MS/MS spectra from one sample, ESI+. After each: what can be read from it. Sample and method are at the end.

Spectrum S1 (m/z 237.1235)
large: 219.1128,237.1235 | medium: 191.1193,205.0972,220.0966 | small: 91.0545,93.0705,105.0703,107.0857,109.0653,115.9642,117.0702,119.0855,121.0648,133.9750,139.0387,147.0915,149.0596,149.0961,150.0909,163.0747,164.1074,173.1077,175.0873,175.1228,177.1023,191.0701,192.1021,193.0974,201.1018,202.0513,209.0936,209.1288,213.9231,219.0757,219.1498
Ion formula C12H17N2O3+; adduct and structure open. Confidence 0.97. RT 1.6 min.
Assigned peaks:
  237.1235: C12H17N2O3+ precursor
  220.0966: C12H14NO3+
  219.1128: C12H15N2O2+
  209.1288: C11H17N2O2+
  205.0972: C11H13N2O2+
  201.1018: C12H13N2O+
  193.0974: C10H13N2O2+
  192.1021: C11H14NO2+
  191.1193: C11H15N2O+
  191.0701: C11H11O3+
  177.1023: C10H13N2O+
  175.1228: C11H15N2+
  175.0873: C10H11N2O+
  173.1077: C11H13N2+
  164.1074: C10H14NO+
  150.0909: C9H12NO+
  149.0961: C10H13O+
  149.0596: C9H9O2+
  147.0915: C9H11N2+
  139.0387: C7H7O3+
  121.0648: C8H9O+
  119.0855: C9H11+
  117.0702: C9H9+
  109.0653: C7H9O+
  107.0857: C8H11+
  105.0703: C8H9+
  93.0705: C7H9+
  91.0545: C7H7+

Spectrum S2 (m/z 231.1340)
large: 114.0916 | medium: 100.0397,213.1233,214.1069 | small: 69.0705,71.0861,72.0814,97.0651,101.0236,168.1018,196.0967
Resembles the [M+H]+ spectrum of a known compound (NCCCCNC(=O)CCC(=O)O, m/z 189.1234); the precursor differs by +C2H2O. That gives C10H18N2O4 ([M+H]+). The formula is firmer than the structure. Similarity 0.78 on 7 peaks. RT 1.5 min.
Assigned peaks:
  196.0967: C10H14NO3+
  168.1018: C9H14NO2+
  114.0916: C6H12NO+
  101.0236: C4H5O3+
  100.0397: C4H6NO2+
  97.0651: C6H9O+
  72.0814: C4H10N+

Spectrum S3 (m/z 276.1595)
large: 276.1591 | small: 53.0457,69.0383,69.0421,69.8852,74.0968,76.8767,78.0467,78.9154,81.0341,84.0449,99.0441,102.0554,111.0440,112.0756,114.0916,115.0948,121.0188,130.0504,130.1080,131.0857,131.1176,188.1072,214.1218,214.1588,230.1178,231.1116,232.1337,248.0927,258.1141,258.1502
Ion formula C16H22NO3+; adduct and structure open. Confidence 0.97. RT 1.6 min.
Assigned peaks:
  276.1591: C16H22NO3+ precursor
  258.1502: C16H20NO2+
  232.1337: C14H18NO2+
  230.1178: C14H16NO2+
  214.1588: C15H20N+
  188.1072: C12H14NO+
  131.0857: C10H11+
  130.0504: C5H8NO3+
  114.0916: C6H12NO+
  112.0756: C6H10NO+
  111.0440: C6H7O2+
  102.0554: C4H8NO2+
  99.0441: C5H7O2+
  84.0449: C4H6NO+
  81.0341: C5H5O+
  78.0467: C6H6+•
  74.0968: C4H12N+

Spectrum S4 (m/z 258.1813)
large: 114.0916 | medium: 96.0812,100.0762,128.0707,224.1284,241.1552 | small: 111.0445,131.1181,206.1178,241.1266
Ion C12H24N3O3+, likely [M+H]+ of C12H23N3O3; structure open. Likely class: Fatty Acyls. Confidence 0.96. RT 1.7 min.
Assigned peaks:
  241.1552: C12H21N2O3+
  131.1181: C6H15N2O+
  128.0707: C6H10NO2+
  114.0916: C6H12NO+
  111.0445: C6H7O2+
  100.0762: C5H10NO+
  96.0812: C6H10N+
Possible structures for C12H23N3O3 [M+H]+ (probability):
  NC(=O)CCCCCNC(=O)CCCCC(N)=O (in silico) 0.18
  not listed 0.82

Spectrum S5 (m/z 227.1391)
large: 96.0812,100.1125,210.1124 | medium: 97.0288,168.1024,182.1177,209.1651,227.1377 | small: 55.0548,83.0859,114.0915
Ion formula C11H19N2O3+; adduct and structure open. Confidence 0.99. RT 1.6 min.
Assigned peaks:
  227.1377: C11H19N2O3+ precursor
  210.1124: C11H16NO3+
  182.1177: C10H16NO2+
  168.1024: C9H14NO2+
  114.0915: C6H12NO+
  100.1125: C6H14N+
  97.0288: C5H5O2+
  96.0812: C6H10N+
  83.0859: C6H11+
  55.0548: C4H7+

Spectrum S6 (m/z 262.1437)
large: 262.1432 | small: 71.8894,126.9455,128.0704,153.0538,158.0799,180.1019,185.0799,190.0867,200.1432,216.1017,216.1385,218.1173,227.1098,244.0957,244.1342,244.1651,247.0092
Ion formula C15H20NO3+; adduct and structure open. Confidence 0.96. RT 1.5 min.
Assigned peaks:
  262.1432: C15H20NO3+ precursor
  244.1342: C15H18NO2+
  218.1173: C13H16NO2+
  216.1385: C14H18NO+
  216.1017: C13H14NO2+
  200.1432: C14H18N+
  190.0867: C11H12NO2+
  180.1019: C10H14NO2+
  128.0704: C6H10NO2+

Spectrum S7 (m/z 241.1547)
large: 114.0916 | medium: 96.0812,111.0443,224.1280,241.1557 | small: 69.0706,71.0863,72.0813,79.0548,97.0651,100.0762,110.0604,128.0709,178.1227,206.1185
Ion formula C12H21N2O3+; adduct and structure open. Confidence 1.00. RT 1.7 min.
Assigned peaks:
  241.1557: C12H21N2O3+ precursor
  224.1280: C12H18NO3+
  206.1185: C12H16NO2+
  178.1227: C11H16NO+
  128.0709: C6H10NO2+
  114.0916: C6H12NO+
  111.0443: C6H7O2+
  110.0604: C6H8NO+
  100.0762: C5H10NO+
  97.0651: C6H9O+
  96.0812: C6H10N+
  79.0548: C6H7+
  72.0813: C4H10N+
  71.0863: C5H11+
  69.0706: C5H9+

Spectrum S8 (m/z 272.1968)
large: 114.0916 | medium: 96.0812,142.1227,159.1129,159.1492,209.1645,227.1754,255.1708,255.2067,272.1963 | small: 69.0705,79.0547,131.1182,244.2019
Ion formula C13H26N3O3+; adduct and structure open. Confidence 0.91. RT 1.4 min.
Assigned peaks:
  272.1963: C13H26N3O3+ precursor
  255.1708: C13H23N2O3+
  244.2019: C12H26N3O2+
  227.1754: C12H23N2O2+
  209.1645: C12H21N2O+
  159.1492: C8H19N2O+
  159.1129: C7H15N2O2+
  142.1227: C8H16NO+
  131.1182: C6H15N2O+
  114.0916: C6H12NO+
  96.0812: C6H10N+
  79.0547: C6H7+
  69.0705: C5H9+

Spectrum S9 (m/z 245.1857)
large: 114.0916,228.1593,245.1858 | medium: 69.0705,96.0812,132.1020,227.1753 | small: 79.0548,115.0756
Ion formula C12H25N2O3+; adduct and structure open. Likely class: Fatty Acyls. Confidence 1.00. RT 1.4 min.
Assigned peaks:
  245.1858: C12H25N2O3+ precursor
  228.1593: C12H22NO3+
  227.1753: C12H23N2O2+
  132.1020: C6H14NO2+
  115.0756: C6H11O2+
  114.0916: C6H12NO+
  96.0812: C6H10N+
  79.0548: C6H7+
  69.0705: C5H9+

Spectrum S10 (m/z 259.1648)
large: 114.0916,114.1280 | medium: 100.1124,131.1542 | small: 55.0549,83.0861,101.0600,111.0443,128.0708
Ion C12H23N2O4+, likely [M+H]+ of C12H22N2O4; structure open. Confidence 0.97. RT 1.4 min.
Assigned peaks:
  131.1542: C7H19N2+
  128.0708: C6H10NO2+
  114.1280: C7H16N+
  114.0916: C6H12NO+
  111.0443: C6H7O2+
  101.0600: C5H9O2+
  100.1124: C6H14N+
  83.0861: C6H11+
  55.0549: C4H7+

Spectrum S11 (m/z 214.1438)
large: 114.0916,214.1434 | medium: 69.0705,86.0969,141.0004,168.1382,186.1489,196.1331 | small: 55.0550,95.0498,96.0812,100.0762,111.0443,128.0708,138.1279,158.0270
Level 3: related to the [M+H]+ ion of 3-hydroxypentanoyl leucine, CCC(O)CC(=O)NC(CC(C)C)C(=O)O, with -H2O (-18.0106 Da). That gives C11H20NO3+. Treat the relationship as a lead only. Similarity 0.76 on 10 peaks. RT 1.7 min.
Assigned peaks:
  214.1434: C11H20NO3+ precursor
  196.1331: C11H18NO2+
  186.1489: C10H20NO2+
  168.1382: C10H18NO+
  114.0916: C6H12NO+
  100.0762: C5H10NO+
  86.0969: C5H12N+
  55.0550: C4H7+

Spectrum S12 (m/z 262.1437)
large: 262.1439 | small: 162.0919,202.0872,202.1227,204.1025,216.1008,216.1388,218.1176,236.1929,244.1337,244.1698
Ion formula C15H20NO3+; adduct and structure open. Confidence 1.00. RT 1.4 min.
Assigned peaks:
  262.1439: C15H20NO3+ precursor
  244.1337: C15H18NO2+
  218.1176: C13H16NO2+
  216.1388: C14H18NO+
  204.1025: C12H14NO2+
  202.1227: C13H16NO+
  202.0872: C12H12NO2+
  162.0919: C10H12NO+

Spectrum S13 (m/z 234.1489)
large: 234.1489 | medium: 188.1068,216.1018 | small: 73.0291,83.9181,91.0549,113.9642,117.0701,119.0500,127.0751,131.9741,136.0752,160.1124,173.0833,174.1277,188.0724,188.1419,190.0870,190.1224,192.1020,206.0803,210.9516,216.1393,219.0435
Ion formula C14H20NO2+; adduct and structure open. Confidence 0.99. RT 1.5 min.
Assigned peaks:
  234.1489: C14H20NO2+ precursor
  216.1393: C14H18NO+
  192.1020: C11H14NO2+
  190.1224: C12H16NO+
  190.0870: C11H12NO2+
  188.1068: C12H14NO+
  174.1277: C12H16N+
  173.0833: C11H11NO+•
  160.1124: C11H14N+
  136.0752: C8H10NO+
  127.0751: C7H11O2+
  119.0500: C8H7O+
  117.0701: C9H9+
  91.0549: C7H7+
  73.0291: C3H5O2+

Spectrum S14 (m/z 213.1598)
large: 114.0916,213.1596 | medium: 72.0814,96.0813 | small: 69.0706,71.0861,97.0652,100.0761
Ion formula C11H21N2O2+; adduct and structure open. Confidence 0.99. RT 1.7 min.
Assigned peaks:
  213.1596: C11H21N2O2+ precursor
  114.0916: C6H12NO+
  100.0761: C5H10NO+
  97.0652: C6H9O+
  96.0813: C6H10N+
  72.0814: C4H10N+
  71.0861: C5H11+
  69.0706: C5H9+

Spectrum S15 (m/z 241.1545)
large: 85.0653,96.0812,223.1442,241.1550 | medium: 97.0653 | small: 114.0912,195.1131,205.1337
Ion formula C12H21N2O3+; adduct and structure open. Confidence 1.00. RT 1.4 min.
Assigned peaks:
  241.1550: C12H21N2O3+ precursor
  223.1442: C12H19N2O2+
  205.1337: C12H17N2O+
  195.1131: C10H15N2O2+
  114.0912: C6H12NO+
  97.0653: C6H9O+
  96.0812: C6H10N+
  85.0653: C5H9O+

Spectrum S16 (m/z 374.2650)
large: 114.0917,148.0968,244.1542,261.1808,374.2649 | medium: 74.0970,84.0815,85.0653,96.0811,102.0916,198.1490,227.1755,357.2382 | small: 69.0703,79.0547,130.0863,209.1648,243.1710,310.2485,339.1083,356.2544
Ion C18H36N3O5+, likely [M+H]+ of C18H35N3O5; structure open. Confidence 0.99. RT 1.6 min.
Assigned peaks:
  374.2649: C18H36N3O5+ precursor
  357.2382: C18H33N2O5+
  356.2544: C18H34N3O4+
  261.1808: C12H25N2O4+
  244.1542: C12H22NO4+
  243.1710: C12H23N2O3+
  227.1755: C12H23N2O2+
  209.1648: C12H21N2O+
  198.1490: C11H20NO2+
  148.0968: C6H14NO3+
  130.0863: C6H12NO2+
  114.0917: C6H12NO+
  102.0916: C5H12NO+
  96.0811: C6H10N+
  85.0653: C5H9O+
  84.0815: C5H10N+
  79.0547: C6H7+
  74.0970: C4H12N+
  69.0703: C5H9+
Possible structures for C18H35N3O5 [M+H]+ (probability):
  NCCCCCC(=O)NCCCCCC(=O)NCCCCC(O)C(=O)O (in silico) 0.14
  not listed 0.86

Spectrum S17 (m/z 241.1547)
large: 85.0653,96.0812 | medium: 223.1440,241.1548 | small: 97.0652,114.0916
Ion formula C12H21N2O3+; adduct and structure open. Confidence 1.00. RT 1.3 min.
Assigned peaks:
  241.1548: C12H21N2O3+ precursor
  223.1440: C12H19N2O2+
  114.0916: C6H12NO+
  97.0652: C6H9O+
  96.0812: C6H10N+
  85.0653: C5H9O+

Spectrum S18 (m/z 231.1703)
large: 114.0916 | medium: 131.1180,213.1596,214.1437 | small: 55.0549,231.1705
Ion formula C11H23N2O3+; adduct and structure open. Confidence 0.96. RT 1.7 min.
Assigned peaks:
  231.1705: C11H23N2O3+ precursor
  214.1437: C11H20NO3+
  213.1596: C11H21N2O2+
  131.1180: C6H15N2O+
  114.0916: C6H12NO+
  55.0549: C4H7+

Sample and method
Source given for the study: environmental samples
Instrument: Q Exactive
Setting: shipboard incubation experiment
Method: LC-MS/MS positive mode, Q Exactive
Material: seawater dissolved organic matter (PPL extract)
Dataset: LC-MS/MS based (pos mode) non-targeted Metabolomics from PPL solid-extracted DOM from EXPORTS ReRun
Keywords: dom, EXPORTS, Marine Metabolomics
Accession: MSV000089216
